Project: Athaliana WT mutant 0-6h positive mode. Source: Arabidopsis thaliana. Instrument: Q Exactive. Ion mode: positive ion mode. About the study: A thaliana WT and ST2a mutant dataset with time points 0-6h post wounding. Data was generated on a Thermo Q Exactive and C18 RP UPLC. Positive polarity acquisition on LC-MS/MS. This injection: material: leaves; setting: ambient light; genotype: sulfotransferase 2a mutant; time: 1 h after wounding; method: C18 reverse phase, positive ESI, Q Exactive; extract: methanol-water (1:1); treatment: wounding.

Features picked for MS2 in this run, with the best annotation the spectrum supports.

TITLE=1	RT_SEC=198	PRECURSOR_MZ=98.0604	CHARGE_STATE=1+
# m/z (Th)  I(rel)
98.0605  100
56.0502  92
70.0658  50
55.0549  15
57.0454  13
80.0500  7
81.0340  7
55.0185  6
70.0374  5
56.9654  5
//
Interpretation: Tentative composition C5H8NO+. May be an in-source fragment.
Assigned peaks: 55.0185: C3H3O+ | 55.0549: C4H7+ | 56.0502: C3H6N+ | 70.0658: C4H8N+ | 80.0500: C5H6N+ | 81.0340: C5H5O+ | 98.0605: C5H8NO+ (precursor)

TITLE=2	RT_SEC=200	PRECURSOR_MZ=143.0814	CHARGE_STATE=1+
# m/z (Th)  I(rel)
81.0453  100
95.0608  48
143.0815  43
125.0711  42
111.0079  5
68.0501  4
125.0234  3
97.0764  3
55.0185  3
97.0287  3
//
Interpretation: Level 3: related to the [M+H]+ ion of Histidinol, NC(CO)Cc1cnc[nH]1, with +O -HN (+0.9840 Da). Likely C6H10N2O2, observed as [M+H]+. Likely change: NH replaced by O (such as amide to acid). Treat the relationship as a lead only.
Assigned peaks: 55.0185: C3H3O+ | 68.0501: C4H6N+ | 81.0453: C4H5N2+ | 95.0608: C5H7N2+ | 97.0764: C5H9N2+ | 125.0711: C6H9N2O+ | 143.0815: C6H11N2O2+ (precursor)

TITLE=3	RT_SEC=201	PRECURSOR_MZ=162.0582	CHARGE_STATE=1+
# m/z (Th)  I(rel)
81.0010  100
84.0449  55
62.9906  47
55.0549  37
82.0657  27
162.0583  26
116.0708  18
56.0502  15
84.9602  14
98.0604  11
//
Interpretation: Ion formula C6H12NO2S+; adduct and structure open.
Assigned peaks: 55.0549: C4H7+ | 56.0502: C3H6N+ | 62.9906: CH3OS+ | 81.0010: CH5O2S+ | 82.0657: C5H8N+ | 84.0449: C4H6NO+ | 98.0604: C5H8NO+ | 116.0708: C5H10NO2+ | 162.0583: C6H12NO2S+ (precursor)

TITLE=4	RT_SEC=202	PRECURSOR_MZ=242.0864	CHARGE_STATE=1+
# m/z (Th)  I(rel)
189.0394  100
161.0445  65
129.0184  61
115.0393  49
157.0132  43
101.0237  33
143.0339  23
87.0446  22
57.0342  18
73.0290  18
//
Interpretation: C7H16NO8+; most likely C7H12O8 as [M+NH4]+. No structure assigned.
Assigned peaks: 57.0342: C3H5O+ | 73.0290: C3H5O2+ | 87.0446: C4H7O2+ | 101.0237: C4H5O3+ | 115.0393: C5H7O3+ | 129.0184: C5H5O4+ | 143.0339: C6H7O4+ | 157.0132: C6H5O5+ | 161.0445: C6H9O5+ | 189.0394: C7H9O6+

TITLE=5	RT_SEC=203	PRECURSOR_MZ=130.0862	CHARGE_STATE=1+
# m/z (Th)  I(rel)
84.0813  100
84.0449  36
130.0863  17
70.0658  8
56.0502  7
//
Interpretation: C6H12NO2+; most likely C6H11NO2 as [M+H]+. No structure assigned.
Structure candidates for C6H11NO2 [M+H]+, most likely first: 0.35 Pipecolic acid, O=C(O)C1CCCCN1 | 0.65 other
Assigned peaks: 56.0502: C3H6N+ | 70.0658: C4H8N+ | 84.0449: C4H6NO+ | 84.0813: C5H10N+ | 130.0863: C6H12NO2+ (precursor)

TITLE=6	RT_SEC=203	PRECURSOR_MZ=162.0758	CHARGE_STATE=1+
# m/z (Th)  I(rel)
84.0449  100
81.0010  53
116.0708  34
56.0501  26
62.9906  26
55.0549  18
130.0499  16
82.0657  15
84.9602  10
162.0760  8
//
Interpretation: C6H12NO4+; most likely C6H11NO4 as [M+H]+. No structure assigned. Likely class: Carboxylic acids and derivatives.
Structure candidates for C6H11NO4 [M+H]+, most likely first: 0.28 Glutamic acid gamma methyl ester, COC(=O)CCC(N)C(=O)O | 0.11 Aminoadipate, NC(CCCC(=O)O)C(=O)O | 0.61 other
Assigned peaks: 55.0549: C4H7+ | 56.0501: C3H6N+ | 82.0657: C5H8N+ | 84.0449: C4H6NO+ | 116.0708: C5H10NO2+ | 130.0499: C5H8NO3+ | 162.0760: C6H12NO4+ (precursor)

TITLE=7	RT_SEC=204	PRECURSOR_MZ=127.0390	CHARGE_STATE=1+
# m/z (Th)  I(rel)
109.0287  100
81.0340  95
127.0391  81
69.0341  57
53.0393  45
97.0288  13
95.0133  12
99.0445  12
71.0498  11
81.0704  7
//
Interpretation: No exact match. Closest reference: Monomethyl glutaric acid, COC(=O)CCCC(=O)O ([M+H-H2O]+ 129.0546), shifted by -2.0157 (-H2). Ion formula C6H7O3+. Treat the relationship as a lead only.
Assigned peaks: 53.0393: C4H5+ | 69.0341: C4H5O+ | 71.0498: C4H7O+ | 81.0340: C5H5O+ | 97.0288: C5H5O2+ | 99.0445: C5H7O2+ | 109.0287: C6H5O2+ | 127.0391: C6H7O3+ (precursor)

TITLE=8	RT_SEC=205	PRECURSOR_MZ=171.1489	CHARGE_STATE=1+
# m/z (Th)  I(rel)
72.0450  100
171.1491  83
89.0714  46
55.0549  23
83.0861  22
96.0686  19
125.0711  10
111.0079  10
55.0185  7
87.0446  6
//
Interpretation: C9H19N2O+; most likely C9H18N2O as [M+H]+. No structure assigned.
Structure candidates for C9H18N2O [M+H]+, most likely first: 0.29 3-Cyclohexyl-1,1-dimethylurea, CN(C)C(=O)NC1CCCCC1 | 0.71 other
Assigned peaks: 55.0185: C3H3O+ | 55.0549: C4H7+ | 72.0450: C3H6NO+ | 83.0861: C6H11+ | 89.0714: C3H9N2O+ | 171.1491: C9H19N2O+ (precursor)

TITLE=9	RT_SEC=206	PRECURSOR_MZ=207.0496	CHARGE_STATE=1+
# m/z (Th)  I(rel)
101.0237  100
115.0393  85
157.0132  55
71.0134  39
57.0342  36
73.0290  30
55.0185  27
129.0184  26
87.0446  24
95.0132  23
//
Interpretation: Ion formula C7H11O7+; adduct and structure open.
Assigned peaks: 55.0185: C3H3O+ | 57.0342: C3H5O+ | 71.0134: C3H3O2+ | 73.0290: C3H5O2+ | 87.0446: C4H7O2+ | 95.0132: C5H3O2+ | 101.0237: C4H5O3+ | 115.0393: C5H7O3+ | 129.0184: C5H5O4+ | 157.0132: C6H5O5+

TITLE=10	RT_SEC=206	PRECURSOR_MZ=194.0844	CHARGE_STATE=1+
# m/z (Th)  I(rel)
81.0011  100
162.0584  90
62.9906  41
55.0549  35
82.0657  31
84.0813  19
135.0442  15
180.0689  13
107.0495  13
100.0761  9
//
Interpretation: C7H16NO3S+; most likely C7H15NO3S as [M+H]+. No structure assigned.
Assigned peaks: 55.0549: C4H7+ | 62.9906: CH3OS+ | 81.0011: CH5O2S+ | 82.0657: C5H8N+ | 84.0813: C5H10N+ | 100.0761: C5H10NO+ | 107.0495: C7H7O+ | 162.0584: C6H12NO2S+ | 180.0689: C6H14NO3S+

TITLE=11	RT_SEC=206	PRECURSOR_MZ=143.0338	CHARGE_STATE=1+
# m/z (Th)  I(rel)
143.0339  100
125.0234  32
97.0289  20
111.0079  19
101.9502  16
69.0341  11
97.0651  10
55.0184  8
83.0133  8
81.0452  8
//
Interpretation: Ion formula C6H7O4+; adduct and structure open. Another ion of the same compound would help confirm this.
Assigned peaks: 55.0184: C3H3O+ | 69.0341: C4H5O+ | 83.0133: C4H3O2+ | 97.0289: C5H5O2+ | 111.0079: C5H3O3+ | 125.0234: C6H5O3+ | 143.0339: C6H7O4+ (precursor)

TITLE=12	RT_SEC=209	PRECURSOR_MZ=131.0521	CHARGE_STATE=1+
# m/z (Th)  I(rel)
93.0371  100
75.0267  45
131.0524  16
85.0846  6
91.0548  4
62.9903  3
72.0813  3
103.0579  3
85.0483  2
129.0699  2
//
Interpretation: Ion formula C6H11OS+; adduct and structure open.
Assigned peaks: 75.0267: C3H7S+ | 93.0371: C3H9OS+ | 131.0524: C6H11OS+ (precursor)

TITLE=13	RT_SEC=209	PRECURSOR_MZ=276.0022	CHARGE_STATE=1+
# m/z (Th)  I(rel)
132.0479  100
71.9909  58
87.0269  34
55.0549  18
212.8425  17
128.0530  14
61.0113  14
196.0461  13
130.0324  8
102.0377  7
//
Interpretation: C6H14NO5S3+; most likely C6H13NO5S3 as [M+H]+. No structure assigned.
Structure candidates for C6H13NO5S3 [M+H]+, most likely first: 0.25 (5-methylsulfinylpentanethioylamino) hydrogen sulfate, CS(=O)CCCCC(S)=NOS(=O)(=O)O | 0.75 other
Assigned peaks: 55.0549: C4H7+ | 61.0113: C2H5S+ | 71.9909: C2H2NS+ | 87.0269: C4H7S+ | 102.0377: C4H8NS+ | 128.0530: C6H10NS+ | 130.0324: C5H8NOS+ | 132.0479: C5H10NOS+ | 196.0461: C6H14NO2S2+

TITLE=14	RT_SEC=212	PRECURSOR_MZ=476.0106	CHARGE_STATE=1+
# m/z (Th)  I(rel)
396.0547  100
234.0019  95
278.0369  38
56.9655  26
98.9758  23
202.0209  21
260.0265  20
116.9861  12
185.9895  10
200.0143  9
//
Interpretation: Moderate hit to Glucoraphanin, C1(O)C(O)C(CO)OC(SC(CCCCS(C)=O)=NOS(=O)(=O)O)C1O; C12H23NO10S3 as [M+K]+. The formula is firmer than the structure.
Assigned peaks: 200.0143: C6H11KNO2S+ | 260.0265: C6H14NO6S2+ | 278.0369: C6H16NO7S2+ | 396.0547: C12H23KNO7S2+

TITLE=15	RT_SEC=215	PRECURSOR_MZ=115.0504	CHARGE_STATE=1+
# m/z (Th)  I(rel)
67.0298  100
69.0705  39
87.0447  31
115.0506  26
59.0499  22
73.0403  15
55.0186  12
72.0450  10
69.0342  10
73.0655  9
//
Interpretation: C4H7N2O2+; most likely C4H6N2O2 as [M+H]+. No structure assigned.
Assigned peaks: 55.0186: C3H3O+ | 59.0499: C3H7O+ | 67.0298: C3H3N2+ | 72.0450: C3H6NO+ | 73.0403: C2H5N2O+ | 115.0506: C4H7N2O2+ (precursor)

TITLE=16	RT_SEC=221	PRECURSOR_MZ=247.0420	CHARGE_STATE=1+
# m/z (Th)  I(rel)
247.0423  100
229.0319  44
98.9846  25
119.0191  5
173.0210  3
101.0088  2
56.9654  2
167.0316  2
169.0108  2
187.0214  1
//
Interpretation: C7H12NaO8+; most likely C7H12O8 as [M+Na]+. No structure assigned.
Structure candidates for C7H12O8 [M+Na]+, most likely first: 0.08 2,3,4,5,6-pentahydroxy-7-oxoheptanoic acid, O=CC(O)C(O)C(O)C(O)C(O)C(=O)O | 0.07 2,3-dihydroxy-3-(3,4,5-trihydroxyoxolan-2-yl)propanoic acid, O=C(O)C(O)C(O)C1OC(O)C(O)C1O | 0.04 2,3,4,5-tetrahydroxyheptanedioic acid, O=C(O)CC(O)C(O)C(O)C(O)C(=O)O | 0.81 other
Assigned peaks: 167.0316: C6H8NaO4+ | 229.0319: C7H10NaO7+ | 247.0423: C7H12NaO8+ (precursor)

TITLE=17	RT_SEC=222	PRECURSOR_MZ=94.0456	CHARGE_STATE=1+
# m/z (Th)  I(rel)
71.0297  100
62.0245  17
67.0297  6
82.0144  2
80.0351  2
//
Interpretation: Unassigned.

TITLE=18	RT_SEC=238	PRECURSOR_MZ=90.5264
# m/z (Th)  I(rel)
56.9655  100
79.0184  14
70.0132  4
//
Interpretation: No confident match or formula.

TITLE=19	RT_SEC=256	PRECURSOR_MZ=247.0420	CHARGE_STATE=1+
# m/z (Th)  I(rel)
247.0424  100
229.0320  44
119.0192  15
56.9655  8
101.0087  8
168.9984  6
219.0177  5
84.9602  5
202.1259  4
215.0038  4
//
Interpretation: C7H12NaO8+; most likely C7H12O8 as [M+Na]+. No structure assigned.
Structure candidates for C7H12O8 [M+Na]+, most likely first: 0.11 2,3-dihydroxy-3-(3,4,5-trihydroxyoxolan-2-yl)propanoic acid, O=C(O)C(O)C(O)C1OC(O)C(O)C1O | 0.09 2,3,4,5,6-pentahydroxy-7-oxoheptanoic acid, O=CC(O)C(O)C(O)C(O)C(O)C(=O)O | 0.06 2,3,4,5-tetrahydroxyheptanedioic acid, O=C(O)CC(O)C(O)C(O)C(O)C(=O)O | 0.74 other
Assigned peaks: 168.9984: C3H5O8+ | 229.0320: C7H10NaO7+ | 247.0424: C7H12NaO8+ (precursor)

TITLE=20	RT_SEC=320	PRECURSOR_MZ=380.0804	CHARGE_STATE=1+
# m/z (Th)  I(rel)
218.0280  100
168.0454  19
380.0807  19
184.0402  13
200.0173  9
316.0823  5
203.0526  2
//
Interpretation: C12H23NNaO7S2+; most likely C12H23NO7S2 as [M+Na]+. No structure assigned.
Structure candidates for C12H23NO7S2 [M+Na]+, most likely first: 0.47 CS(=O)CCCCC(=NO)SC1OC(CO)C(O)C(O)C1O | 0.53 other
Assigned peaks: 316.0823: C11H19NNaO6S+ | 380.0807: C12H23NNaO7S2+ (precursor)
